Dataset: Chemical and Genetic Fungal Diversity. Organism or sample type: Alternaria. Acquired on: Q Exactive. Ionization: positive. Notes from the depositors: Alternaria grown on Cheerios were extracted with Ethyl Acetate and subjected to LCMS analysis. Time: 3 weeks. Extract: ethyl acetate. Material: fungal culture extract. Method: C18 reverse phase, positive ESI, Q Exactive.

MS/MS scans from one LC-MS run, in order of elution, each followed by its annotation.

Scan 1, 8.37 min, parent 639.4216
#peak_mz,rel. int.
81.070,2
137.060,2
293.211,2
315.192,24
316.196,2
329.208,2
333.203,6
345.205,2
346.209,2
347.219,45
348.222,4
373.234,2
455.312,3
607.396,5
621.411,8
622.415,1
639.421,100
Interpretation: Ion C37H60NaO7+, likely [M+Na]+ of C37H60O7; structure open.
Assigned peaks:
  137.060 C8H9O2+
  315.192 C18H28NaO3+
  333.203 C18H30NaO4+
  347.219 C19H32NaO4+
  373.234 C21H34NaO4+
  455.312 C27H44NaO4+
  607.396 C36H56NaO6+ loss of CH4O
  621.411 C37H58NaO6+ loss of H2O
  639.421 C37H60NaO7+ (precursor)

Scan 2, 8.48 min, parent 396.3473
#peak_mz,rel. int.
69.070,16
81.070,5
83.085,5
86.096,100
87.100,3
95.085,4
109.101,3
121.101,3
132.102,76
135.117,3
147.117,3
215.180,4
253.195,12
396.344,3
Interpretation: Ion C24H46NO3+, likely [M+H]+ of C24H45NO3; structure open. Class: Carboxylic acids and derivatives.
Assigned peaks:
  69.070 C5H9+
  81.070 C6H9+
  83.085 C6H11+
  86.096 C5H12N+
  95.085 C7H11+
  132.102 C6H14NO2+
  396.344 C24H46NO3+ (precursor)

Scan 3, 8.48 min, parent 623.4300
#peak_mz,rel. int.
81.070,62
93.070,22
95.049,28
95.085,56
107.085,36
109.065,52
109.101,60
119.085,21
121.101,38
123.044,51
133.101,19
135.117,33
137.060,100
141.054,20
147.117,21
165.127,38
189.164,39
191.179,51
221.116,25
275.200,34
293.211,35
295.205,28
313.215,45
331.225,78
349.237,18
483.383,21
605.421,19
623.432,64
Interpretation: Ion formula probably C39H59O6+.
Assigned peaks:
  81.070 C6H9+
  93.070 C7H9+
  95.049 C6H7O+
  95.085 C7H11+
  107.085 C8H11+
  109.065 C7H9O+
  109.101 C8H13+
  119.085 C9H11+
  123.044 C7H7O2+
  133.101 C10H13+
  135.117 C10H15+
  137.060 C8H9O2+
  141.054 C7H9O3+
  147.117 C11H15+
  165.127 C11H17O+
  189.164 C14H21+
  191.179 C14H23+
  221.116 C13H17O3+
  275.200 C18H27O2+
  293.211 C18H29O3+
  295.205 C21H27O+
  313.215 C21H29O2+
  331.225 C21H31O3+
  349.237 C21H33O4+
  483.383 C32H51O3+
  605.421 C39H57O5+ loss of H2O
  623.432 C39H59O6+ (precursor)

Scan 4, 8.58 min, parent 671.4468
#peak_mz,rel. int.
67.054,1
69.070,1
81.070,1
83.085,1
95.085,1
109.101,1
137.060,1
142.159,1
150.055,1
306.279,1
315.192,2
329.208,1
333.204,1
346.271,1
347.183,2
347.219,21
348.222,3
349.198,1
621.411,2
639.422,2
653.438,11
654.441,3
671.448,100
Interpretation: The ion is C38H64NaO8+.
Assigned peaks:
  67.054 C5H7+
  69.070 C5H9+
  81.070 C6H9+
  95.085 C7H11+
  137.060 C8H9O2+
  315.192 C18H28NaO3+
  329.208 C19H30NaO3+
  347.183 C18H28NaO5+
  347.219 C19H32NaO4+
  349.198 C18H30NaO5+
  639.422 C37H60NaO7+ loss of CH4O
  653.438 C38H62NaO7+ loss of H2O
  671.448 C38H64NaO8+ (precursor)

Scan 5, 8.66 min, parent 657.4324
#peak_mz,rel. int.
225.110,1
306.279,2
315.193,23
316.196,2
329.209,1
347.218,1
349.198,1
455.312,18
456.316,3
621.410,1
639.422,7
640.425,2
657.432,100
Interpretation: Ion C37H62NaO8+, likely [M+Na]+ of C37H62O8; structure open.
Assigned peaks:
  225.110 C10H18NaO4+
  315.193 C18H28NaO3+
  347.218 C19H32NaO4+
  455.312 C27H44NaO4+
  639.422 C37H60NaO7+ loss of H2O
  657.432 C37H62NaO8+ (precursor)

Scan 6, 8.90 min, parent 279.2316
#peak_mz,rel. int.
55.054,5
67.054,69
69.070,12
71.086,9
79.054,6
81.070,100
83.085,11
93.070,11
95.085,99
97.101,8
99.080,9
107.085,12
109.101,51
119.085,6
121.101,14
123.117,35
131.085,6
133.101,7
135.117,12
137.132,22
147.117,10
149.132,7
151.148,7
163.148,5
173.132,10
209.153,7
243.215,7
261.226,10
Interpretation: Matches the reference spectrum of FA 18:3: C18H30O2, ion [M+H]+. The chain is known only by its carbons and double bonds. Belongs to fatty acid.
Assigned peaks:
  55.054 C4H7+
  67.054 C5H7+
  69.070 C5H9+
  79.054 C6H7+
  81.070 C6H9+
  83.085 C6H11+
  93.070 C7H9+
  95.085 C7H11+
  97.101 C7H13+
  107.085 C8H11+
  109.101 C8H13+
  119.085 C9H11+
  123.117 C9H15+
  131.085 C10H11+
  133.101 C10H13+
  135.117 C10H15+
  137.132 C10H17+
  147.117 C11H15+
  149.132 C11H17+
  151.148 C11H19+
  163.148 C12H19+
  209.153 C13H21O2+ loss of C5H10

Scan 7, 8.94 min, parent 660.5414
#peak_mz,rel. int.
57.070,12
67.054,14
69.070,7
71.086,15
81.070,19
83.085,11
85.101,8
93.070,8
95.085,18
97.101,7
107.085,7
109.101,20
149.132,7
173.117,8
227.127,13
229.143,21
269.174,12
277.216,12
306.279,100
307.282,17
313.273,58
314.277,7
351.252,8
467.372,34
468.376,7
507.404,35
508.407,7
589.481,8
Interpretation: The ion is C37H74NO8+.
Assigned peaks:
  57.070 C4H9+
  67.054 C5H7+
  69.070 C5H9+
  71.086 C5H11+
  81.070 C6H9+
  83.085 C6H11+
  85.101 C6H13+
  93.070 C7H9+
  95.085 C7H11+
  97.101 C7H13+
  107.085 C8H11+
  109.101 C8H13+
  149.132 C11H17+
  173.117 C9H17O3+
  227.127 C12H19O4+
  229.143 C12H21O4+
  269.174 C15H25O4+
  277.216 C18H29O2+
  306.279 C20H36NO+
  313.273 C19H37O3+
  351.252 C21H35O4+
  589.481 C37H65O5+ loss of H9NO3

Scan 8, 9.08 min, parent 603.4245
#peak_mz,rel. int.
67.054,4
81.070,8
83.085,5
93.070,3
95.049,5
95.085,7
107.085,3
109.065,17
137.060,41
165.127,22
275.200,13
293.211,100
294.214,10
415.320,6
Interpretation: Ion formula probably C36H59O7+.
Assigned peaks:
  81.070 C6H9+
  83.085 C6H11+
  95.049 C6H7O+
  95.085 C7H11+
  109.065 C7H9O+
  137.060 C8H9O2+
  165.127 C11H17O+
  275.200 C18H27O2+
  293.211 C18H29O3+
  415.320 C27H43O3+

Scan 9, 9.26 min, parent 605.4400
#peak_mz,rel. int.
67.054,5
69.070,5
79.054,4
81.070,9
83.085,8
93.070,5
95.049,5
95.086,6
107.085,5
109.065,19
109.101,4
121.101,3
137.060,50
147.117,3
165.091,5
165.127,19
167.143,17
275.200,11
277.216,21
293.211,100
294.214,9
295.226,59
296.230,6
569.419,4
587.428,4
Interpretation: Best formula C36H60O7 as [M+H]+; not identified further.
Assigned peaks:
  67.054 C5H7+
  69.070 C5H9+
  81.070 C6H9+
  83.085 C6H11+
  93.070 C7H9+
  95.049 C6H7O+
  95.086 C7H11+
  107.085 C8H11+
  109.065 C7H9O+
  137.060 C8H9O2+
  165.091 C10H13O2+
  165.127 C11H17O+
  167.143 C11H19O+
  275.200 C18H27O2+
  277.216 C18H29O2+
  293.211 C18H29O3+
  295.226 C18H31O3+
  569.419 C36H57O5+ loss of 2 H2O

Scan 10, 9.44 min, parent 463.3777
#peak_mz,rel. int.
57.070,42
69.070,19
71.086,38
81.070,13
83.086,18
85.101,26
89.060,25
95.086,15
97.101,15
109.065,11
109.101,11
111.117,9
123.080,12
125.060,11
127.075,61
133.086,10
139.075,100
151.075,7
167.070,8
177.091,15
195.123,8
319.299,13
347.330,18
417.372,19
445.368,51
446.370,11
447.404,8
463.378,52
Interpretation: The ion is C29H51O4+.
Ranked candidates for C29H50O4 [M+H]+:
  CC1=C(C)C(=O)C2(CCC(C)(O)CCCC(C)CCCC(C)CCCC(C)C)OC2(C)C1=O 0.13
  Alpha-Tocospiro A, CC(=O)C1(O)C(C)=C(C)C(=O)C12CCC(C)(CCCC(C)CCCC(C)CCCC(C)C)O2 0.13
  CC1=C(CCC(C)(O)CCCC(C)CCCC(C)CCCC(C)C)C(=O)C2(C)OC2(C)C1=O 0.10
  CC1=C2CCC(C)(CCCC(C)CCCC(C)CCCC(C)C)OC23OC3(C)C(C)(O)C1=O 0.08
  CC1=C(C)C(=O)C2(C)OC(C)(CCCC(C)CCCC(C)CCCC(C)C)CCC2(O)C1=O 0.07
  not listed 0.49
Assigned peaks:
  57.070 C4H9+
  69.070 C5H9+
  71.086 C5H11+
  81.070 C6H9+
  83.086 C6H11+
  85.101 C6H13+
  95.086 C7H11+
  97.101 C7H13+
  109.065 C7H9O+
  109.101 C8H13+
  111.117 C8H15+
  123.080 C8H11O+
  125.060 C7H9O2+
  127.075 C7H11O2+
  139.075 C8H11O2+
  151.075 C9H11O2+
  167.070 C9H11O3+
  177.091 C11H13O2+
  319.299 C22H39O+
  347.330 C24H43O+
  417.372 C28H49O2+ loss of CH2O2
  445.368 C29H49O3+ loss of H2O
  463.378 C29H51O4+ (precursor)

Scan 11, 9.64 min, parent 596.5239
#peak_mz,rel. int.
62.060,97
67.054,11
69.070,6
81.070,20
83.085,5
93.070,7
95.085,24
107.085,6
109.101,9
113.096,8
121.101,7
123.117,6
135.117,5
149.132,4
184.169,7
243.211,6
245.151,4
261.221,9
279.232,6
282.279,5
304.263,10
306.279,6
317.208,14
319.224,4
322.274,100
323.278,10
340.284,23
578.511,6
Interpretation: Ion C36H70NO5+, likely [M+H]+ of C36H69NO5; structure open.
Assigned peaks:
  62.060 C2H8NO+
  67.054 C5H7+
  69.070 C5H9+
  81.070 C6H9+
  83.085 C6H11+
  93.070 C7H9+
  95.085 C7H11+
  107.085 C8H11+
  109.101 C8H13+
  113.096 C7H13O+
  123.117 C9H15+
  135.117 C10H15+
  149.132 C11H17+
  184.169 C11H22NO+
  243.211 C18H27+
  261.221 C18H29O+
  279.232 C18H31O2+
  282.279 C18H36NO+
  304.263 C20H34NO+
  306.279 C20H36NO+
  322.274 C20H36NO2+
  340.284 C20H38NO3+

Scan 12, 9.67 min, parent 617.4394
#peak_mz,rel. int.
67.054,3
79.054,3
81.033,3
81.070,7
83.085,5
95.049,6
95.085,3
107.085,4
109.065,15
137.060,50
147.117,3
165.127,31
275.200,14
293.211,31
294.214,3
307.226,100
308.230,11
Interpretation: The ion is C37H61O7+.
Assigned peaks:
  81.070 C6H9+
  83.085 C6H11+
  95.049 C6H7O+
  109.065 C7H9O+
  137.060 C8H9O2+
  165.127 C11H17O+
  275.200 C18H27O2+
  293.211 C18H29O3+
  307.226 C19H31O3+

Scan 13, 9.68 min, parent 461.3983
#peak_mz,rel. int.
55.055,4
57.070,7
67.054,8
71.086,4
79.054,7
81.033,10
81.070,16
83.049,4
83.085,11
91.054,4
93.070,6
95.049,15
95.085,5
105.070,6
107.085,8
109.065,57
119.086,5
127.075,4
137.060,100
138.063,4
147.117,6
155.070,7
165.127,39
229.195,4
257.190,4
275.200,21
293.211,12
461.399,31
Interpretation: Ion formula probably C30H53O3+.
Assigned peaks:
  55.055 C4H7+
  57.070 C4H9+
  67.054 C5H7+
  71.086 C5H11+
  79.054 C6H7+
  81.033 C5H5O+
  81.070 C6H9+
  83.049 C5H7O+
  83.085 C6H11+
  91.054 C7H7+
  93.070 C7H9+
  95.049 C6H7O+
  95.085 C7H11+
  105.070 C8H9+
  107.085 C8H11+
  109.065 C7H9O+
  119.086 C9H11+
  127.075 C7H11O2+
  137.060 C8H9O2+
  147.117 C11H15+
  155.070 C8H11O3+
  165.127 C11H17O+
  275.200 C18H27O2+
  293.211 C18H29O3+
  461.399 C30H53O3+ (precursor)

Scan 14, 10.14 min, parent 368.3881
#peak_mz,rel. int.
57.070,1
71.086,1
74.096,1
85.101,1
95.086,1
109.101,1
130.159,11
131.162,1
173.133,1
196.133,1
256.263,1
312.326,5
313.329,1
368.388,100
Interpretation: Ion C24H50NO+, likely [M+H]+ of C24H49NO; structure open. Class: Fatty Acyls.
Ranked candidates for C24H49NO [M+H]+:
  N,N-dibutylhexadecanamide, CCCCCCCCCCCCCCCC(=O)N(CCCC)CCCC 0.50
  not listed 0.50
Assigned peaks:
  57.070 C4H9+
  71.086 C5H11+
  74.096 C4H12N+
  85.101 C6H13+
  95.086 C7H11+
  109.101 C8H13+
  130.159 C8H20N+
  256.263 C16H34NO+
  312.326 C20H42NO+ loss of C4H8
  368.388 C24H50NO+ (precursor)
